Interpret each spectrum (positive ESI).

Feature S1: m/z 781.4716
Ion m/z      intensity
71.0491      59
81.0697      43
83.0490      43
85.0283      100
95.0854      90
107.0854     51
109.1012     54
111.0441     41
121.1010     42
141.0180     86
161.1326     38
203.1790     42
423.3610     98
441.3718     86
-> Likely formula C42H68O13 ([M+H]+, ion C42H69O13+). RT 370 s.
Assigned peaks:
71.0491 C4H7O+
81.0697 C6H9+
83.0490 C5H7O+
85.0283 C4H5O2+
95.0854 C7H11+
107.0854 C8H11+
109.1012 C8H13+
111.0441 C6H7O2+
121.1010 C9H13+
141.0180 C6H5O4+
161.1326 C12H17+
203.1790 C15H23+
423.3610 C30H47O+
441.3718 C30H49O2+

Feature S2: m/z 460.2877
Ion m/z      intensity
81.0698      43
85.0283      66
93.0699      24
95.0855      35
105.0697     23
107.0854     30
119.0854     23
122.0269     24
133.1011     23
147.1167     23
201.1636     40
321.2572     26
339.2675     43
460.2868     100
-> The ion is C27H42NO3S+. RT 371 s.
Assigned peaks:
81.0698 C6H9+
85.0283 C4H5O2+
93.0699 C7H9+
95.0855 C7H11+
105.0697 C8H9+
107.0854 C8H11+
119.0854 C9H11+
122.0269 C3H8NO2S+
133.1011 C10H13+
147.1167 C11H15+
201.1636 C15H21+
321.2572 C24H33+
339.2675 C24H35O+
460.2868 C27H42NO3S+ (precursor)

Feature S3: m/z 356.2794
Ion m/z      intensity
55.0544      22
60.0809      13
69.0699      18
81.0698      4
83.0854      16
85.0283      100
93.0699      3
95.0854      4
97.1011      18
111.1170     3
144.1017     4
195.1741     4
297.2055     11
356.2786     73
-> Fragments are those of a acylcarnitine. Mass fits CAR 13:1, C20H37NO4, as [M+H]+. RT 372 s.
Assigned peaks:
55.0544 C4H7+
60.0809 C3H10N+
69.0699 C5H9+
83.0854 C6H11+
85.0283 C4H5O2+
97.1011 C7H13+
195.1741 C13H23O+
297.2055 C17H29O4+ (loss of C3H9N)
356.2786 C20H38NO4+ (precursor)

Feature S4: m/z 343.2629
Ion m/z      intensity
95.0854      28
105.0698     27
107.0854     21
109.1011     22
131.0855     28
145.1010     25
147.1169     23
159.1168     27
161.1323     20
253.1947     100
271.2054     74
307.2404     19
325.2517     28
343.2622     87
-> Likely formula C23H38O4 ([M+H-2H2O]+, ion C23H35O2+). Likely class: Steroids and steroid derivatives. RT 344 s.
Chance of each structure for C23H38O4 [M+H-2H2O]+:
CC(=O)C(C)C1CCC2C3C(O)CC4CC(O)CCC4(C)C3CC(O)C12C (in silico): 15%
CC(C1CO1)C1CCC2C3C(O)CC4CC(O)CCC4(C)C3CC(O)C12C (in silico): 6%
something else: 79%
Assigned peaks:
95.0854 C7H11+
105.0698 C8H9+
107.0854 C8H11+
109.1011 C8H13+
131.0855 C10H11+
145.1010 C11H13+
147.1169 C11H15+
159.1168 C12H15+
161.1323 C12H17+
253.1947 C19H25+ (loss of C4H10O2)
271.2054 C19H27O+ (loss of C4H8O)
307.2404 C23H31+ (loss of 2 H2O)
325.2517 C23H33O+ (loss of H2O)
343.2622 C23H35O2+ (precursor)

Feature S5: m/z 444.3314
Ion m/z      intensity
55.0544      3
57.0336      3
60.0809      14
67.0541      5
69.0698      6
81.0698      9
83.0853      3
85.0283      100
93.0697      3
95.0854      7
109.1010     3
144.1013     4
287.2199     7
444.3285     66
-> [M+H]+ of CAR 17:1;O2, C24H45NO6 (rule-based lipid annotation). RT 380 s.
Assigned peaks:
60.0809 C3H10N+
67.0541 C5H7+
69.0698 C5H9+
81.0698 C6H9+
85.0283 C4H5O2+
95.0854 C7H11+
444.3285 C24H46NO6+ (precursor)

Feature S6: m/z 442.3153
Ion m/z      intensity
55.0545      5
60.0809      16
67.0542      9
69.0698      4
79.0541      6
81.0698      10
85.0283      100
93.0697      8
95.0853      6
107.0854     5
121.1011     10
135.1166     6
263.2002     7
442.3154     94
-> acylcarnitine; CAR 17:2;O2; C24H43NO6; [M+H]+. RT 346 s.
Assigned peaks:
55.0545 C4H7+
60.0809 C3H10N+
67.0542 C5H7+
69.0698 C5H9+
79.0541 C6H7+
81.0698 C6H9+
85.0283 C4H5O2+
93.0697 C7H9+
95.0853 C7H11+
107.0854 C8H11+
121.1011 C9H13+
135.1166 C10H15+
263.2002 C17H27O2+
442.3154 C24H44NO6+ (precursor)

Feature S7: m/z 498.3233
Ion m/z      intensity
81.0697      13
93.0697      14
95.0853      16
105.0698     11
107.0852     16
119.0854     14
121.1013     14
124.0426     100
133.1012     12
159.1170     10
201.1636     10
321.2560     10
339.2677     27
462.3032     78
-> Level 3: related to the [M+H]+ ion of Taurodeoxycholic acid, CC(CCC(=O)NCCS(=O)(=O)O)C1CCC2C3CCC4CC(O)CCC4(C)C3CC(O)C12C, with +CH2 -O (-1.9793 Da). That gives C27H47NO5S ([M+H]+). The formula is firmer than the structure. RT 379 s.
Assigned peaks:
81.0697 C6H9+
93.0697 C7H9+
95.0853 C7H11+
105.0698 C8H9+
107.0852 C8H11+
119.0854 C9H11+
121.1013 C9H13+
124.0426 C3H10NO2S+
133.1012 C10H13+
159.1170 C12H15+
201.1636 C15H21+
321.2560 C24H33+
339.2677 C24H35O+
462.3032 C27H44NO3S+ (loss of 2 H2O)

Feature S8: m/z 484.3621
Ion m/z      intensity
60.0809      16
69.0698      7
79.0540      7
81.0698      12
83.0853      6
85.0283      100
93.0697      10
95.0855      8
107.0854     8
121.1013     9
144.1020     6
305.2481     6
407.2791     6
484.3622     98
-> CAR 20:2;O2, C27H49NO6, [M+H]+; acylcarnitine by its class-specific fragments. RT 383 s.
Assigned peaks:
60.0809 C3H10N+
69.0698 C5H9+
79.0540 C6H7+
81.0698 C6H9+
83.0853 C6H11+
85.0283 C4H5O2+
93.0697 C7H9+
95.0855 C7H11+
107.0854 C8H11+
121.1013 C9H13+
144.1020 C7H14NO2+
305.2481 C20H33O2+
407.2791 C24H39O5+ (loss of C3H11NO)
484.3622 C27H50NO6+ (precursor)

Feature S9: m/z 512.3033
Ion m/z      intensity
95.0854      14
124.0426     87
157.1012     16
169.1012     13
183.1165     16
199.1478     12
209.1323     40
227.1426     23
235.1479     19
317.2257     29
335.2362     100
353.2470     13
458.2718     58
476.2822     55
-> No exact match. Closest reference: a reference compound, CC(CCC(=O)NCCS(=O)(=O)O)C1CCC2C3C(O)CC4CC(=O)CCC4(C)C3CC(O)C12C ([M+H]+ 514.2833), shifted by -1.9793 (+CH2 -O). So [M+H]+ of C27H45NO6S. The link is tentative. RT 341 s.
Assigned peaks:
124.0426 C3H10NO2S+
157.1012 C12H13+
169.1012 C13H13+
183.1165 C14H15+
199.1478 C15H19+
209.1323 C16H17+
227.1426 C16H19O+
235.1479 C18H19+
317.2257 C24H29+
335.2362 C24H31O+
353.2470 C24H33O2+
458.2718 C27H40NO3S+ (loss of 3 H2O)
476.2822 C27H42NO4S+ (loss of 2 H2O)

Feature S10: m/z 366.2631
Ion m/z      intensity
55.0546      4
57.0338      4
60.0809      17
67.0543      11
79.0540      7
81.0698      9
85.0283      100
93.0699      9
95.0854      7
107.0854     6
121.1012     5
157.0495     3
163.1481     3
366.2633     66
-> The ion is C21H36NO4+. RT 354 s.
Assigned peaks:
60.0809 C3H10N+
67.0543 C5H7+
79.0540 C6H7+
81.0698 C6H9+
85.0283 C4H5O2+
93.0699 C7H9+
95.0854 C7H11+
107.0854 C8H11+
121.1012 C9H13+
366.2633 C21H36NO4+ (precursor)

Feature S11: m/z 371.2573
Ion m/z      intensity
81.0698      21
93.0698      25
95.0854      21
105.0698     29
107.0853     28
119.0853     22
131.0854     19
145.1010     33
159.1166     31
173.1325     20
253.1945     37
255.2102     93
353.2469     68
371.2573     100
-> Level 3: related to the [M+H]+ ion of Bufalin, CC12CCC(O)CC1CCC1C2CCC2(C)C(c3ccc(=O)oc3)CCC12O, with -O (-15.9949 Da). So [M+H]+ of C24H34O3. The scaffold is a hypothesis. RT 338 s.
Assigned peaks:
81.0698 C6H9+
93.0698 C7H9+
95.0854 C7H11+
105.0698 C8H9+
107.0853 C8H11+
119.0853 C9H11+
131.0854 C10H11+
145.1010 C11H13+
159.1166 C12H15+
173.1325 C13H17+
255.2102 C19H27+
353.2469 C24H33O2+ (loss of H2O)
371.2573 C24H35O3+ (precursor)

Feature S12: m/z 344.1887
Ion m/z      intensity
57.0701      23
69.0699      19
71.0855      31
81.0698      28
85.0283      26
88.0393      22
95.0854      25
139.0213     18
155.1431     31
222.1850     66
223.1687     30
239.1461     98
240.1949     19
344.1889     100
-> Likely formula C17H29NO4S ([M+H]+, ion C17H30NO4S+). RT 353 s.
Assigned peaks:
57.0701 C4H9+
69.0699 C5H9+
71.0855 C5H11+
81.0698 C6H9+
85.0283 C4H5O2+
88.0393 C3H6NO2+
95.0854 C7H11+
139.0213 C7H7OS+
155.1431 C10H19O+
222.1850 C14H24NO+
223.1687 C14H23O2+
239.1461 C14H23OS+
240.1949 C14H26NO2+
344.1889 C17H30NO4S+ (precursor)

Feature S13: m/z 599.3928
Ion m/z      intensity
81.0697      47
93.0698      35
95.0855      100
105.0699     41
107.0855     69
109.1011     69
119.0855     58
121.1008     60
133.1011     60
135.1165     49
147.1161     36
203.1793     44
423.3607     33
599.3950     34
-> The ion is C36H55O7+. RT 370 s.
Assigned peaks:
81.0697 C6H9+
93.0698 C7H9+
95.0855 C7H11+
105.0699 C8H9+
107.0855 C8H11+
109.1011 C8H13+
119.0855 C9H11+
121.1008 C9H13+
133.1011 C10H13+
135.1165 C10H15+
147.1161 C11H15+
203.1793 C15H23+
423.3607 C30H47O+
599.3950 C36H55O7+ (precursor)

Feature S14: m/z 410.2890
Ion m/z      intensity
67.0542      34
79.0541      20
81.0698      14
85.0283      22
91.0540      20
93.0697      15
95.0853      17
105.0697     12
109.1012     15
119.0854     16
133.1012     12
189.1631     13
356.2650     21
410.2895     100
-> acylcarnitine; CAR 16:3;O; C23H39NO5; [M+H]+. RT 369 s.
Assigned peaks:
67.0542 C5H7+
79.0541 C6H7+
81.0698 C6H9+
85.0283 C4H5O2+
91.0540 C7H7+
93.0697 C7H9+
95.0853 C7H11+
105.0697 C8H9+
109.1012 C8H13+
119.0854 C9H11+
133.1012 C10H13+
189.1631 C14H21+
410.2895 C23H40NO5+ (precursor)

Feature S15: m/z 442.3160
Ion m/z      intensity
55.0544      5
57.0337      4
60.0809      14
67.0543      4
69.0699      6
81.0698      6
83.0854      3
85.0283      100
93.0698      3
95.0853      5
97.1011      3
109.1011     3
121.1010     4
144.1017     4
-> Lipid: CAR 17:2;O2 (C24H43NO6, [M+H]+). RT 366 s.
Assigned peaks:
55.0544 C4H7+
60.0809 C3H10N+
67.0543 C5H7+
69.0699 C5H9+
81.0698 C6H9+
85.0283 C4H5O2+
95.0853 C7H11+

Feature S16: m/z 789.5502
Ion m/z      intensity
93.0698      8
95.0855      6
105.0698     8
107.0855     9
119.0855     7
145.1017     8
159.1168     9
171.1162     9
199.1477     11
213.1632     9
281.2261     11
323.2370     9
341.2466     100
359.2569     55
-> The ion is C46H77O10+. Likely class: Steroids and steroid derivatives. RT 347 s.
Chance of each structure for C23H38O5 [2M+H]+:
Norcholic acid, CC(CC(=O)O)C1CCC2C3C(O)CC4CC(O)CCC4(C)C3CC(O)C12C: 30%
Noravicholic acid, CC(CC(=O)O)C1C(O)CC2C3C(O)CC4CC(O)CCC4(C)C3CCC21C: 16%
something else: 54%
Assigned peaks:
93.0698 C7H9+
95.0855 C7H11+
105.0698 C8H9+
107.0855 C8H11+
119.0855 C9H11+
145.1017 C11H13+
159.1168 C12H15+
171.1162 C13H15+
199.1477 C15H19+
213.1632 C16H21+
281.2261 C21H29+
323.2370 C23H31O+
341.2466 C23H33O2+
359.2569 C23H35O3+

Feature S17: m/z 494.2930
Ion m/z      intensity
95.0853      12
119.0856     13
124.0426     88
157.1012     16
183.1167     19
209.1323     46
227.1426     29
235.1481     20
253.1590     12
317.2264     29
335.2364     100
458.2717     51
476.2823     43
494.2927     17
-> Tentative composition C27H44NO5S+. Likely class: Steroids and steroid derivatives. RT 342 s.
Assigned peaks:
95.0853 C7H11+
119.0856 C9H11+
124.0426 C3H10NO2S+
157.1012 C12H13+
183.1167 C14H15+
209.1323 C16H17+
227.1426 C16H19O+
235.1481 C18H19+
253.1590 C18H21O+
317.2264 C24H29+
335.2364 C24H31O+
458.2717 C27H40NO3S+ (loss of 2 H2O)
476.2823 C27H42NO4S+ (loss of H2O)
494.2927 C27H44NO5S+ (precursor)

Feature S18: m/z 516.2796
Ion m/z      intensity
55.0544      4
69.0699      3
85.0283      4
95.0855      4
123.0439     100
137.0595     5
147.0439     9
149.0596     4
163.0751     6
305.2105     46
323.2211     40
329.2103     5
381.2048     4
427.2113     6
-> Likely formula C25H38O10 ([M+NH4]+, ion C25H42NO10+). RT 356 s.
Assigned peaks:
123.0439 C7H7O2+
137.0595 C8H9O2+
147.0439 C9H7O2+
163.0751 C10H11O2+
305.2105 C19H29O3+
323.2211 C19H31O4+
427.2113 C25H31O6+ (loss of H11NO4)

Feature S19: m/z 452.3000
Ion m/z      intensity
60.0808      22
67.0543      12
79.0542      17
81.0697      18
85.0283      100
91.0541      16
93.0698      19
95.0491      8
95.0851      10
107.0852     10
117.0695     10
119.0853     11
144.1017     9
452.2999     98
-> CAR 18:4;O2, C25H41NO6, [M+H]+; acylcarnitine by its class-specific fragments. The places of the oxygens and of any double bond are not determined. RT 343 s.
Assigned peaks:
60.0808 C3H10N+
67.0543 C5H7+
79.0542 C6H7+
81.0697 C6H9+
85.0283 C4H5O2+
91.0541 C7H7+
93.0698 C7H9+
95.0491 C6H7O+
95.0851 C7H11+
107.0852 C8H11+
117.0695 C9H9+
119.0853 C9H11+
144.1017 C7H14NO2+
452.2999 C25H42NO6+ (precursor)

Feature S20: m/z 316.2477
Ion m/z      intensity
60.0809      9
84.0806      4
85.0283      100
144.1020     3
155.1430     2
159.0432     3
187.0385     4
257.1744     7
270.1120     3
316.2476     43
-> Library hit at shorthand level: CAR 10:0 | C17H33NO4 | [M+H]+. RT 340 s.
Assigned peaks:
60.0809 C3H10N+
85.0283 C4H5O2+
144.1020 C7H14NO2+
155.1430 C10H19O+
257.1744 C14H25O4+ (loss of C3H9N)
316.2476 C17H34NO4+ (precursor)

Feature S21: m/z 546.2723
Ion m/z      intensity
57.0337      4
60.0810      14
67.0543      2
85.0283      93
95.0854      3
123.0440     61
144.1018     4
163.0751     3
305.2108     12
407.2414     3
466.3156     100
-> Likely formula C26H43NO9S ([M+H]+, ion C26H44NO9S+). RT 342 s.
Chance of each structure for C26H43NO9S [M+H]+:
C[N+](C)(C)CC(CC(=O)[O-])OC(=O)CCCCCCCCCCCCc1cc(O)cc(OS(=O)(=O)O)c1 (in silico): 22%
something else: 78%
Assigned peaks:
60.0810 C3H10N+
85.0283 C4H5O2+
123.0440 C7H7O2+
305.2108 C19H29O3+
466.3156 C26H44NO6+ (loss of SO3)

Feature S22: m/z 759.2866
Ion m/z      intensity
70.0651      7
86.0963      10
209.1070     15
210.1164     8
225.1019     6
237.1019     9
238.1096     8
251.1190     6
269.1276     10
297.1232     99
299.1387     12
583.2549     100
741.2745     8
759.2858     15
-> C29H41F2N10O12+ fits the precursor and fragments; [M+H]+ of C29H40F2N10O12. Structure not assigned. RT 344 s.
Assigned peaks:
70.0651 C4H8N+
86.0963 C5H12N+
210.1164 C6H14F2N5O+
238.1096 C10H13FN5O+
741.2745 C29H39F2N10O11+ (loss of H2O)
759.2858 C29H41F2N10O12+ (precursor)

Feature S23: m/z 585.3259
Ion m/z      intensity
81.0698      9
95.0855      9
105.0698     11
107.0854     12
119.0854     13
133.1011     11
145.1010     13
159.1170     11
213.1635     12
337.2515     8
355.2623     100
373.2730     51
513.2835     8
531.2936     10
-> The ion is C30H49O11+. RT 337 s.
Chance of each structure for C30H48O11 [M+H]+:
hyocholate 6-O-(beta-glucuronate), CC(CCC(=O)O)C1CCC2C3C(O)C(OC4OC(C(=O)O)C(O)C(O)C4O)C4CC(O)CCC4(C)C3CCC12C: 8%
CC(CCC(=O)O)C1CCC2C3C(OC4OC(C(=O)O)C(O)C(O)C4O)C(O)C4CC(O)CCC4(C)C3CCC12C: 6%
something else: 86%
Assigned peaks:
81.0698 C6H9+
95.0855 C7H11+
105.0698 C8H9+
107.0854 C8H11+
119.0854 C9H11+
133.1011 C10H13+
145.1010 C11H13+
159.1170 C12H15+
213.1635 C16H21+
355.2623 C24H35O2+
373.2730 C24H37O3+
513.2835 C30H41O7+ (loss of H8O4)
531.2936 C30H43O8+ (loss of 3 H2O)

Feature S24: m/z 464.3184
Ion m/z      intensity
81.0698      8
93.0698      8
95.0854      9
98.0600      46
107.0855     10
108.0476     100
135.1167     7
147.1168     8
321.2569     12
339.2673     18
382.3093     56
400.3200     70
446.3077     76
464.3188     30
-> Tentative composition C27H46NO3S+. RT 361 s.
Assigned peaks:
81.0698 C6H9+
93.0698 C7H9+
95.0854 C7H11+
98.0600 C5H8NO+
107.0855 C8H11+
108.0476 C3H10NOS+
135.1167 C10H15+
147.1168 C11H15+
321.2569 C24H33+
339.2673 C24H35O+
382.3093 C26H40NO+ (loss of CH6O2S)
400.3200 C26H42NO2+ (loss of CH4OS)
446.3077 C27H44NO2S+ (loss of H2O)
464.3188 C27H46NO3S+ (precursor)

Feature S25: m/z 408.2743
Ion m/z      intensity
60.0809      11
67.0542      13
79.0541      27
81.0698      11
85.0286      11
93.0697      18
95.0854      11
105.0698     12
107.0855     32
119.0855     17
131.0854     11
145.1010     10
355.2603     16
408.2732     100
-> The ion is C23H38NO5+. RT 351 s.
Assigned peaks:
60.0809 C3H10N+
67.0542 C5H7+
79.0541 C6H7+
81.0698 C6H9+
85.0286 C4H5O2+
93.0697 C7H9+
95.0854 C7H11+
105.0698 C8H9+
107.0855 C8H11+
119.0855 C9H11+
131.0854 C10H11+
145.1010 C11H13+
408.2732 C23H38NO5+ (precursor)

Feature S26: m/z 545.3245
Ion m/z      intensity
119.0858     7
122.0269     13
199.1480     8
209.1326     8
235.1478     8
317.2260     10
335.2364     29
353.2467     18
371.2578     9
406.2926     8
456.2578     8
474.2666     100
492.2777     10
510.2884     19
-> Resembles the [M+NH4]+ spectrum of Cys-CA (CC(CCC(=O)NC(CS)C(=O)O)C1CCC2C3C(O)CC4CC(O)CCC4(C)C3CC(O)C12C, m/z 529.3306); the precursor differs by +O. Formula C27H45NO7S, [M+NH4]+. Treat the relationship as a lead only. RT 336 s.
Assigned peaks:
119.0858 C9H11+
122.0269 C3H8NO2S+
199.1480 C15H19+
474.2666 C27H40NO4S+ (loss of H9NO3)
492.2777 C27H42NO5S+ (loss of 2 H2O + NH3)
510.2884 C27H44NO6S+ (loss of H2O + NH3)

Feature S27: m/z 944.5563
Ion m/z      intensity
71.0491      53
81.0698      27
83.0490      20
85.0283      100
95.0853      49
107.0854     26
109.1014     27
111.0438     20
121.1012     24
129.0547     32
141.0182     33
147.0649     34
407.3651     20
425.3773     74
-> The ion is C48H82NO17+. RT 373 s.
Assigned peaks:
71.0491 C4H7O+
81.0698 C6H9+
83.0490 C5H7O+
85.0283 C4H5O2+
95.0853 C7H11+
107.0854 C8H11+
109.1014 C8H13+
111.0438 C6H7O2+
121.1012 C9H13+
129.0547 C6H9O3+
141.0182 C6H5O4+
147.0649 C6H11O4+
425.3773 C30H49O+

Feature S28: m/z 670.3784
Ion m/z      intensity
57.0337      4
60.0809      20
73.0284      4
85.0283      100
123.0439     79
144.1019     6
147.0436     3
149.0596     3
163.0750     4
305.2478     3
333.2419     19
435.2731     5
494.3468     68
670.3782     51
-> Likely formula C34H55NO12 ([M+H]+, ion C34H56NO12+). RT 335 s.
Chance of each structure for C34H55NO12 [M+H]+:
C[N+](C)(C)CC(CC(=O)[O-])OC(=O)CCCCCCCCCCCCCCc1cc(O)cc(OC2OC(C(=O)O)C(O)C(O)C2O)c1 (in silico): 22%
something else: 78%
Assigned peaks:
57.0337 C3H5O+
60.0809 C3H10N+
85.0283 C4H5O2+
123.0439 C7H7O2+
144.1019 C7H14NO2+
333.2419 C21H33O3+
435.2731 C25H39O6+
494.3468 C28H48NO6+
670.3782 C34H56NO12+ (precursor)

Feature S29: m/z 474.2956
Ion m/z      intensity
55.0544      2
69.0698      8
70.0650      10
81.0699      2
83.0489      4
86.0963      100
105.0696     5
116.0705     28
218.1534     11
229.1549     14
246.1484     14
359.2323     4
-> Likely formula C26H39N3O5 ([M+H]+, ion C26H40N3O5+). RT 364 s.
Assigned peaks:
69.0698 C5H9+
70.0650 C4H8N+
86.0963 C5H12N+
105.0696 C8H9+
116.0705 C5H10NO2+
218.1534 C14H20NO+
229.1549 C11H21N2O3+
246.1484 C15H20NO2+
359.2323 C21H31N2O3+

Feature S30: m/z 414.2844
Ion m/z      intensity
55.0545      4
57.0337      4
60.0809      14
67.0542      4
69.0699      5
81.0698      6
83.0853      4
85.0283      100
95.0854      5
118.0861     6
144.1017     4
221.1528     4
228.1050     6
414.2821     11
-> Lipid: CAR 15:2;O2 (C22H39NO6, [M+H]+). RT 341 s.
Assigned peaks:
55.0545 C4H7+
60.0809 C3H10N+
67.0542 C5H7+
69.0699 C5H9+
81.0698 C6H9+
85.0283 C4H5O2+
95.0854 C7H11+
118.0861 C5H12NO2+
144.1017 C7H14NO2+
414.2821 C22H40NO6+ (precursor)

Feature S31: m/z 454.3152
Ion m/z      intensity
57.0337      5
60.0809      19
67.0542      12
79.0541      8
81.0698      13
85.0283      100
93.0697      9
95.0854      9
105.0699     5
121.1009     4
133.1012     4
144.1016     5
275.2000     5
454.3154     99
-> Lipid: CAR 18:3;O2 (C25H43NO6, [M+H]+). RT 348 s.
Assigned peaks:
57.0337 C3H5O+
60.0809 C3H10N+
67.0542 C5H7+
79.0541 C6H7+
81.0698 C6H9+
85.0283 C4H5O2+
93.0697 C7H9+
95.0854 C7H11+
105.0699 C8H9+
121.1009 C9H13+
133.1012 C10H13+
144.1016 C7H14NO2+
275.2000 C18H27O2+
454.3154 C25H44NO6+ (precursor)

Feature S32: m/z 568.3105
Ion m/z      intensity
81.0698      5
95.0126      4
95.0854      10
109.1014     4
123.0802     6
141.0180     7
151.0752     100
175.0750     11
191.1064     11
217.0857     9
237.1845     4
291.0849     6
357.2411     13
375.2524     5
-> Likely formula C29H42O10 ([M+NH4]+, ion C29H46NO10+). RT 385 s.
Assigned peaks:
81.0698 C6H9+
95.0854 C7H11+
123.0802 C8H11O+
141.0180 C6H5O4+
151.0752 C9H11O2+
175.0750 C11H11O2+
191.1064 C12H15O2+
217.0857 C13H13O3+
291.0849 C15H15O6+
357.2411 C23H33O3+
375.2524 C23H35O4+

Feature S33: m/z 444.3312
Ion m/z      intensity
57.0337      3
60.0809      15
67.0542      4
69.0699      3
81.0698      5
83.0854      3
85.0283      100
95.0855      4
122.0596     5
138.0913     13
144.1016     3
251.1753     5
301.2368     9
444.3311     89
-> Lipid: CAR 17:1;O2 (C24H45NO6, [M+H]+). RT 358 s.
Assigned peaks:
60.0809 C3H10N+
67.0542 C5H7+
81.0698 C6H9+
85.0283 C4H5O2+
95.0855 C7H11+
122.0596 C7H8NO+
138.0913 C8H12NO+
301.2368 C17H33O4+
444.3311 C24H46NO6+ (precursor)

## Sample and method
Species: Mus musculus
Acquired on: Q Exactive
Preparation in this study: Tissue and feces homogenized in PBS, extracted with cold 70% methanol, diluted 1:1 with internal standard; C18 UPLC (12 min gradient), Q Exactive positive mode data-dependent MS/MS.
This injection: material: cecum; extract: 70% methanol
Title: BAAT knockout mouse metabolome
Accession: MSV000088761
